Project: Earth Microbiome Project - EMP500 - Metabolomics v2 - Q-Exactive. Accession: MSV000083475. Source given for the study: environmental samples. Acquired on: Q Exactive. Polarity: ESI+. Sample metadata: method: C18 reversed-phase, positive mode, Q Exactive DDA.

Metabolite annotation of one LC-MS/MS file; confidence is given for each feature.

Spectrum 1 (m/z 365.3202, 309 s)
69.070 0.117 C5H9+;
81.070 0.112 C6H9+;
93.070 0.053 C7H9+;
95.086 0.135 C7H11+;
105.070 0.057 C8H9+;
107.085 0.094 C8H11+;
109.101 0.129 C8H13+;
119.086 0.058 C9H11+;
121.101 0.078 C9H13+;
133.101 0.066 C10H13+;
135.117 0.070 C10H15+;
145.101 0.088 C11H13+;
147.117 0.103 C11H15+;
149.132 0.056 C11H17+;
159.117 0.087 C12H15+;
161.132 0.070 C12H17+;
173.132 0.056 C13H17+;
199.148 0.062 C15H19+;
201.164 0.068 C15H21+;
213.164 0.102 C16H21+;
215.180 0.107 C16H23+;
227.179 0.087 C17H23+;
229.195 0.062 C17H25+;
253.195 0.089 C19H25+;
255.211 0.127 C19H27+;
281.227 0.150 C21H29+ (C6H12 lost);
283.242 0.059 C21H31+ (C6H10 lost);
365.320 1.000 C27H41+ (precursor)
Result: The ion is C27H41+. Class: Steroids and steroid derivatives.

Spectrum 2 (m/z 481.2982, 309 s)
69.070 0.158 C5H9+;
81.070 0.407 C6H9+;
83.086 0.168 C6H11+;
93.070 0.167 C7H9+;
95.085 0.367 C7H11+;
105.070 0.155 C8H9+;
107.086 0.318 C8H11+;
109.101 0.467 C8H13+;
121.101 0.280 C9H13+;
133.101 0.189 C10H13+;
135.117 0.270 C10H15+;
145.101 0.253 C11H13+;
147.117 0.374 C11H15+;
149.133 0.248 C11H17+;
159.117 0.275 C12H15+;
161.132 0.292 C12H17+;
175.148 0.199 C13H19+;
189.164 0.221 C14H21+;
201.163 0.247 C15H21+;
203.179 0.290 C15H23+;
215.179 0.391 C16H23+;
253.195 0.152 C19H25+;
255.211 0.177 C19H27+;
257.226 0.245 C19H29+;
365.320 0.830;
383.331 1.000 C27H43O+ (H2O4S lost);
401.342 0.491 C27H45O2+ (SO3 lost);
463.289 0.188 C27H43O4S+ (H2O lost)
Result: The ion is C27H45O5S+. Class: Steroids and steroid derivatives.

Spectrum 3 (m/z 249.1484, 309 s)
67.055 0.033;
79.054 0.098 C6H7+;
81.070 0.149 C6H9+;
83.086 0.022;
91.054 0.032;
93.070 0.042 C7H9+;
95.085 0.043 C7H11+;
105.070 0.027;
107.085 0.202 C8H11+;
109.065 0.074 C7H9O+;
111.044 0.080 C6H7O2+;
119.085 0.046 C9H11+;
125.060 0.052 C7H9O2+;
135.080 0.068 C9H11O+;
137.060 1.000 C8H9O2+;
143.085 0.027;
147.080 0.023;
147.117 0.022;
151.075 0.047 C9H11O2+ (C6H10O lost);
157.101 0.025;
161.096 0.029;
163.075 0.024;
175.148 0.031;
185.132 0.076 C14H17+ (CH2O2 + H2O lost);
203.143 0.054 C14H19O+ (CH2O2 lost);
213.127 0.054 C15H17O+ (2 H2O lost);
231.138 0.028;
249.148 0.140 C15H21O3+ (precursor)
Result: C15H21O3+; most likely C15H20O3 as [M+H]+. No structure assigned.

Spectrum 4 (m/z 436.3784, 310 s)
69.070 0.165 C5H9+;
81.070 0.170 C6H9+;
95.086 0.197 C7H11+;
105.070 0.094 C8H9+;
107.085 0.239 C8H11+;
109.101 0.238 C8H13+;
119.085 0.120 C9H11+;
121.101 0.182 C9H13+;
126.022 0.306;
133.101 0.150 C10H13+;
135.117 0.118 C10H15+;
145.101 0.192 C11H13+;
147.117 0.221 C11H15+;
149.133 0.133 C11H17+;
159.117 0.160 C12H15+;
161.133 0.185 C12H17+;
163.148 0.119 C12H19+;
173.132 0.118 C13H17+;
187.148 0.107 C14H19+;
201.163 0.173 C15H21+;
213.163 0.142 C16H21+;
215.180 0.144 C16H23+;
227.180 0.094 C17H23+;
255.210 0.145;
257.226 0.161;
271.241 0.108;
365.320 0.761 C27H41+ (H9NO3 lost);
383.331 1.000 C27H43O+ (2 H2O + NH3 lost)
Result: The ion is C27H50NO3+. Class: Steroids and steroid derivatives.
Ranked candidates for C27H46O3 [M+NH4]+: CC(C)=CCCC(C)C1CCC2C3C(O)CC4CC(O)CCC4(C)C3CC(O)C12C, p=0.16; not listed, p=0.84

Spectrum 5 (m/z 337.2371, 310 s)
57.034 0.451 C3H5O+;
67.055 0.107 C5H7+;
69.070 0.211 C5H9+;
79.054 0.078 C6H7+;
81.070 0.205 C6H9+;
83.086 0.090 C6H11+;
85.065 0.077 C5H9O+;
93.070 0.132 C7H9+;
95.086 0.146 C7H11+;
97.065 0.105 C6H9O+;
107.085 0.194 C8H11+;
109.065 0.260 C7H9O+;
109.101 0.141 C8H13+;
111.080 0.114 C7H11O+;
121.101 0.111 C9H13+;
123.080 0.118 C8H11O+;
133.101 0.082 C10H13+;
135.117 0.362 C10H15+;
137.096 0.153 C9H13O+;
149.096 0.360 C10H13O+;
151.112 0.945 C10H15O+;
153.127 0.148 C10H17O+;
163.112 0.165 C11H15O+;
167.107 0.081 C10H15O2+;
217.143 0.090 C11H21O4+;
263.200 0.559 C17H27O2+ (C3H6O2 lost);
319.226 1.000 C20H31O3+ (H2O lost);
337.235 0.158 C20H33O4+ (precursor)
Result: The ion is C20H33O4+.

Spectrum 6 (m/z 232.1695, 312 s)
70.065 0.010;
71.050 0.007;
86.060 0.089 C4H8NO+;
91.054 0.024 C7H7+;
98.060 0.217 C5H8NO+;
100.076 0.026 C5H10NO+;
119.085 0.329 C9H11+;
126.091 0.186 C7H12NO+;
147.117 0.023 C11H15+ (C4H7NO lost);
232.170 1.000 C15H22NO+ (precursor)
Result: The ion is C15H22NO+.

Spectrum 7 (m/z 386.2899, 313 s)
55.055 0.035 C4H7+;
60.081 0.174 C3H10N+;
67.055 0.124 C5H7+;
69.070 0.029 C5H9+;
81.070 0.192 C6H9+;
83.086 0.238 C6H11+;
85.028 0.166 C4H5O2+;
95.086 0.608 C7H11+;
97.101 0.072 C7H13+;
109.101 0.557 C8H13+;
123.117 0.099 C9H15+;
144.102 0.058 C7H14NO2+;
145.050 0.028 C6H9O4+;
165.164 0.187 C12H21+;
183.174 0.242 C12H23O+;
327.217 0.055 C18H31O5+ (C3H9N lost);
386.290 1.000 C21H40NO5+ (precursor)
Result: The ion is C21H40NO5+.

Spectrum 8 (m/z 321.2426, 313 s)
67.055 0.049 C5H7+;
69.070 0.065 C5H9+;
79.054 0.032;
81.070 0.088 C6H9+;
83.086 0.049 C6H11+;
93.070 0.063 C7H9+;
95.086 0.109 C7H11+;
97.065 0.031;
105.070 0.039 C8H9+;
107.085 0.070 C8H11+;
109.065 0.064 C7H9O+;
109.101 0.056 C8H13+;
119.086 0.053 C9H11+;
121.101 0.062 C9H13+;
123.080 0.038 C8H11O+;
123.117 0.029;
133.101 0.055 C10H13+;
135.117 0.036 C10H15+;
137.096 0.038 C9H13O+;
145.101 0.030;
147.117 0.045 C11H15+;
149.096 0.032;
149.132 0.040 C11H17+;
151.112 0.809 C10H15O+;
159.117 0.030;
275.200 0.037 C18H27O2+ (C2H6O lost);
303.231 0.083;
321.242 1.000 C20H33O3+ (precursor)
Result: C20H33O3+; most likely C20H32O3 as [M+H]+. No structure assigned.
Ranked candidates for C20H32O3 [M+H]+: 11-(3,4-dimethyl-5-propylfuran-2-yl)undec-10-enoic acid, CCCc1oc(C=CCCCCCCCCC(=O)O)c(C)c1C, p=0.19; 6-Oxocativic acid, CC1=CC(=O)C2C(C)(C)CCCC2(C)C1CCC(C)CC(=O)O, p=0.16; not listed, p=0.65

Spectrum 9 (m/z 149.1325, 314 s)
55.055 0.037 C4H7+ (C7H10 lost);
67.055 0.078 C5H7+ (C6H10 lost);
69.070 0.098 C5H9+ (C6H8 lost);
79.054 0.189 C6H7+ (C5H10 lost);
81.070 0.307 C6H9+ (C5H8 lost);
83.086 0.026 C6H11+ (C5H6 lost);
91.054 0.056 C7H7+ (C4H10 lost);
93.070 0.642 C7H9+ (C4H8 lost);
95.049 0.017;
95.085 0.051 C7H11+ (C4H6 lost);
105.070 0.029 C8H9+ (C3H8 lost);
107.049 0.030;
107.086 0.520 C8H11+ (C3H6 lost);
121.028 0.018;
121.065 0.015;
121.101 0.281 C9H13+ (C2H4 lost);
131.085 0.024;
149.132 1.000 C11H17+ (precursor)
Result: The ion is C11H17+. Possibly formed in the source.

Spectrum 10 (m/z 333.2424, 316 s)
67.055 0.218 C5H7+;
79.054 0.204 C6H7+;
81.070 0.237 C6H9+;
91.054 0.173 C7H7+;
93.070 0.211 C7H9+;
95.086 0.190 C7H11+;
105.070 0.207 C8H9+;
107.086 0.190 C8H11+;
113.060 0.259 C6H9O2+;
117.070 0.215 C9H9+;
119.086 0.252 C9H11+;
121.101 0.236 C9H13+;
129.070 0.166 C10H9+;
131.086 0.331 C10H11+;
133.101 0.279 C10H13+;
143.086 0.229 C11H11+;
145.101 0.277 C11H13+;
157.101 0.315 C12H13+;
159.117 0.337 C12H15+;
161.132 0.176 C12H17+;
171.117 0.379 C13H15+;
173.133 0.251 C13H17+;
185.133 0.286 C14H17+;
199.149 0.253 C15H19+;
213.164 0.203 C16H21+;
215.180 0.151 C16H23+;
241.195 1.000 C18H25+ (C3H8O3 lost);
333.243 0.309 C21H33O3+ (precursor)
Result: The ion is C21H33O3+.

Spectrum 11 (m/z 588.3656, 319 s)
60.081 0.056 C3H10N+;
86.097 0.199 C5H12N+;
104.107 0.756 C5H14NO+;
125.000 0.057 C2H6O4P+;
184.073 1.000 C5H15NO4P+;
588.365 0.058 C30H55NO8P+ (precursor)
Result: Lipid PC 22:3 (C30H54NO8P, [M+H]+); chains and positions are not fixed.

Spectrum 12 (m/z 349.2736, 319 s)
67.055 0.025;
69.070 0.036 C5H9+;
71.086 0.026;
81.070 0.058 C6H9+;
83.086 0.022;
93.070 0.034 C7H9+;
95.086 0.054 C7H11+;
99.080 0.019;
105.070 0.022;
107.086 0.034 C8H11+;
109.065 0.050 C7H9O+;
109.101 0.022;
119.085 0.031 C9H11+;
121.101 0.037 C9H13+;
123.080 0.252 C8H11O+;
123.117 0.020;
133.101 0.029 C10H13+;
135.117 0.023;
137.096 0.021;
147.117 0.028;
149.132 0.025;
151.112 0.034 C10H15O+;
161.133 0.019;
179.143 0.699 C12H19O+;
193.159 0.024;
293.211 0.151 C18H29O3+ (C4H8 lost);
331.262 0.061 C22H35O2+ (H2O lost);
349.273 1.000 C22H37O3+ (precursor)
Result: C22H37O3+; most likely C22H36O3 as [M+H]+. No structure assigned.
Ranked candidates for C22H36O3 [M+H]+: 12,15-Epoxy-13,14-dimethyleicosa-10,12,14-trienoic acid, CCCCCc1oc(C=CCCCCCCCCC(=O)O)c(C)c1C, p=0.38; not listed, p=0.62

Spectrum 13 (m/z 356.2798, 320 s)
55.055 0.038;
57.070 0.034;
60.081 0.117 C3H10N+;
69.070 0.056 C5H9+;
81.070 0.045 C6H9+;
82.065 0.062 C5H8N+;
83.086 0.059 C6H11+;
85.028 1.000 C4H5O2+;
93.070 0.027;
94.065 0.026;
95.049 0.023;
95.085 0.035;
97.101 0.086 C7H13+;
105.070 0.030;
107.085 0.031;
109.065 0.303 C7H9O+;
111.117 0.024;
112.076 0.025;
121.101 0.032;
135.117 0.025;
144.102 0.029;
145.101 0.027;
177.164 0.051 C13H21+;
195.175 0.043 C13H23O+;
220.133 0.036;
297.206 0.099 C17H29O4+ (C3H9N lost);
339.192 0.025;
356.279 0.499 C20H38NO4+ (precursor)
Result: [M+H]+ of CAR 13:1, C20H37NO4 (rule-based lipid annotation).

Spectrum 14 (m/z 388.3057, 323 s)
60.081 0.118 C3H10N+;
85.028 1.000 C4H5O2+;
93.070 0.023;
107.085 0.022;
115.031 0.020;
144.102 0.040;
145.049 0.033;
149.132 0.037;
163.148 0.022;
329.151 0.041;
388.307 0.204 C21H42NO5+ (precursor)
Result: Level 3: CAR 14:0;O | C21H41NO5 | [M+H]+.

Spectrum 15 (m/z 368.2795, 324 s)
55.055 0.030;
57.070 0.046 C4H9+;
60.081 0.051 C3H10N+;
69.070 0.059 C5H9+;
81.070 0.073 C6H9+;
83.086 0.042 C6H11+;
85.028 1.000 C4H5O2+;
95.085 0.168 C7H11+;
97.101 0.042 C7H13+;
103.039 0.030;
107.085 0.043 C8H11+;
109.065 0.067 C7H9O+;
109.101 0.142 C8H13+;
111.080 0.024;
119.085 0.023;
123.080 0.049 C8H11O+;
123.117 0.082 C9H15+;
135.117 0.038;
144.102 0.031;
162.112 0.026;
165.164 0.036;
179.179 0.137 C13H23+;
189.164 0.049 C14H21+;
207.174 0.138 C14H23O+;
225.185 0.047 C14H25O2+;
273.185 0.051 C18H25O2+ (C3H13NO2 lost);
309.206 0.546 C18H29O4+ (C3H9N lost);
368.279 0.393 C21H38NO4+ (precursor)
Result: acylcarnitine; CAR 14:2; C21H37NO4; [M+H]+.

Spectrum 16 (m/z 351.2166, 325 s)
81.070 0.085 C6H9+;
95.085 0.038;
107.086 0.033;
109.065 0.041 C7H9O+;
111.044 0.155 C6H7O2+;
121.101 0.038;
125.060 0.038;
133.101 0.033;
135.117 0.049 C10H15+;
137.060 1.000 C8H9O2+;
137.132 0.027;
147.117 0.066 C11H15+;
149.096 0.041 C10H13O+;
151.075 0.025;
161.096 0.072 C11H13O+;
161.132 0.030;
163.112 0.033;
165.091 0.033;
175.112 0.056 C12H15O+;
179.106 0.028;
203.179 0.088 C15H23+;
213.164 0.038;
221.190 0.028;
231.174 0.115 C16H23O+;
249.185 0.097 C16H25O2+;
277.180 0.306 C17H25O3+ (C3H6O2 lost);
295.190 0.082 C17H27O4+ (C3H4O lost);
351.216 0.068 C20H31O5+ (precursor)
Result: The ion is C20H31O5+.

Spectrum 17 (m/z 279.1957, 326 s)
55.055 0.025;
67.055 0.070 C5H7+;
69.034 0.041 C4H5O+;
69.070 0.028;
71.049 0.060 C4H7O+;
81.070 0.105 C6H9+;
93.070 0.054 C7H9+;
95.049 0.031;
95.086 0.112 C7H11+;
105.070 0.031;
107.086 0.041 C8H11+;
109.101 0.056 C8H13+;
119.085 0.038;
121.101 0.047 C9H13+;
123.080 0.025;
133.101 0.035;
135.080 0.039;
137.096 1.000 C9H13O+;
145.101 0.029;
147.117 0.035;
149.096 0.034;
159.117 0.029;
163.112 0.026;
173.133 0.029;
191.143 0.028;
233.190 0.043 C16H25O+ (CH2O2 lost);
261.185 0.109 C17H25O2+ (H2O lost);
279.196 0.511 C17H27O3+ (precursor)
Result: The ion is C17H27O3+.

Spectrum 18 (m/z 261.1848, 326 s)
55.055 0.084 C4H7+;
67.055 0.082 C5H7+;
79.054 0.086 C6H7+;
81.070 0.139 C6H9+;
91.054 0.189 C7H7+;
93.070 0.117 C7H9+;
95.086 0.170 C7H11+;
105.070 0.196 C8H9+;
107.085 0.132 C8H11+;
117.070 0.093 C9H9+;
119.085 0.204 C9H11+;
121.101 0.100 C9H13+;
131.085 0.147 C10H11+;
133.101 0.262 C10H13+;
135.080 0.088;
145.101 0.160 C11H13+;
147.117 0.165 C11H15+;
149.096 0.221 C10H13O+;
159.117 0.155 C12H15+;
169.101 0.099;
173.133 0.094 C13H17+ (C4H8O2 lost);
183.117 0.093 C14H15+ (C3H10O2 lost);
201.164 0.128 C15H21+ (C2H4O2 lost);
215.143 0.090 C15H19O+ (C2H6O lost);
225.164 0.101 C17H21+ (2 H2O lost);
233.190 0.100;
243.174 0.150 C17H23O+ (H2O lost);
261.185 1.000 C17H25O2+ (precursor)
Result: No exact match. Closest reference: FA 20:4;O ([M+H-H2O]+ 303.2319), shifted by -42.0470 (-C3H6). That gives C17H25O2+. The formula is firmer than the structure.

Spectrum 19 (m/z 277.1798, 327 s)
67.055 0.078 C5H7+;
69.070 0.071 C5H9+;
79.054 0.087 C6H7+;
81.070 0.184 C6H9+;
91.054 0.054 C7H7+;
93.070 0.157 C7H9+;
95.086 0.097 C7H11+;
105.070 0.041 C8H9+;
107.085 0.102 C8H11+;
109.065 0.062 C7H9O+;
109.101 0.058 C8H13+;
111.044 0.138 C6H7O2+;
119.085 0.079 C9H11+;
121.101 0.101 C9H13+;
133.101 0.083 C10H13+;
135.117 0.093 C10H15+;
137.060 1.000 C8H9O2+;
145.101 0.044 C11H13+;
147.117 0.097 C11H15+;
149.096 0.050 C10H13O+;
149.132 0.055 C11H17+;
161.096 0.071 C11H13O+;
161.132 0.040 C12H17+;
163.112 0.053 C11H15O+;
175.113 0.049 C12H15O+;
203.180 0.054 C15H23+ (C2H2O3 lost);
231.175 0.058 C16H23O+ (CH2O2 lost);
277.180 0.076 C17H25O3+ (precursor)
Result: The ion is C17H25O3+.

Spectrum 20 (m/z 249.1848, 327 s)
55.055 0.084 C4H7+;
67.055 0.123 C5H7+;
69.070 0.092 C5H9+;
79.054 0.197 C6H7+;
81.070 0.244 C6H9+;
91.054 0.099 C7H7+;
93.070 0.355 C7H9+;
95.086 0.273 C7H11+;
105.070 0.146 C8H9+;
107.086 0.234 C8H11+;
109.101 0.167 C8H13+;
119.085 0.249 C9H11+;
121.101 0.289 C9H13+;
133.101 0.296 C10H13+;
135.117 0.265 C10H15+;
137.060 0.205 C8H9O2+;
147.117 0.262 C11H15+;
149.133 0.103 C11H17+;
161.096 0.119 C11H13O+ (C5H12O lost);
161.133 0.102 C12H17+ (C4H8O2 lost);
171.117 0.085 C13H15+ (C3H10O2 lost);
175.112 0.113 C12H15O+ (C4H10O lost);
179.107 0.094 C11H15O2+ (C5H10 lost);
189.164 0.420 C14H21+ (C2H4O2 lost);
203.179 0.101 C15H23+ (CH2O2 lost);
213.163 0.150 C16H21+ (2 H2O lost);
231.175 0.197 C16H23O+ (H2O lost);
249.185 1.000 C16H25O2+ (precursor)
Result: The ion is C16H25O2+.

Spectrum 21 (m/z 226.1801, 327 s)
83.086 0.046 C6H11+;
110.060 0.028;
111.080 0.261 C7H11O+;
138.091 0.059 C8H12NO+ (C5H12O lost);
152.107 1.000 C9H14NO+ (C4H10O lost);
208.169 0.226 C13H22NO+ (H2O lost);
226.180 0.940 C13H24NO2+ (precursor)
Result: C13H24NO2+; most likely C13H23NO2 as [M+H]+. No structure assigned.

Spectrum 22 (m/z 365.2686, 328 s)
57.070 0.791 C4H9+;
67.055 0.119 C5H7+;
69.070 0.362 C5H9+;
79.054 0.120 C6H7+;
81.070 0.274 C6H9+;
83.086 0.125 C6H11+;
85.065 0.576 C5H9O+;
93.070 0.254 C7H9+;
95.085 0.302 C7H11+;
97.065 0.230 C6H9O+;
107.085 0.269 C8H11+;
109.065 0.194 C7H9O+;
109.101 0.127 C8H13+;
119.086 0.104 C9H11+;
121.101 0.113 C9H13+;
123.081 0.103 C8H11O+;
135.080 0.212 C9H11O+;
135.117 0.554 C10H15+;
145.101 0.108 C11H13+;
147.117 0.087 C11H15+;
153.127 0.247 C10H17O+;
165.127 0.191 C11H17O+;
177.127 0.199 C12H17O+;
217.144 0.120 C11H21O4+;
263.200 0.520 C17H27O2+;
329.249 0.104 C22H33O2+ (2 H2O lost);
347.258 1.000 C22H35O3+ (H2O lost);
365.269 0.179 C22H37O4+ (precursor)
Result: The ion is C22H37O4+.
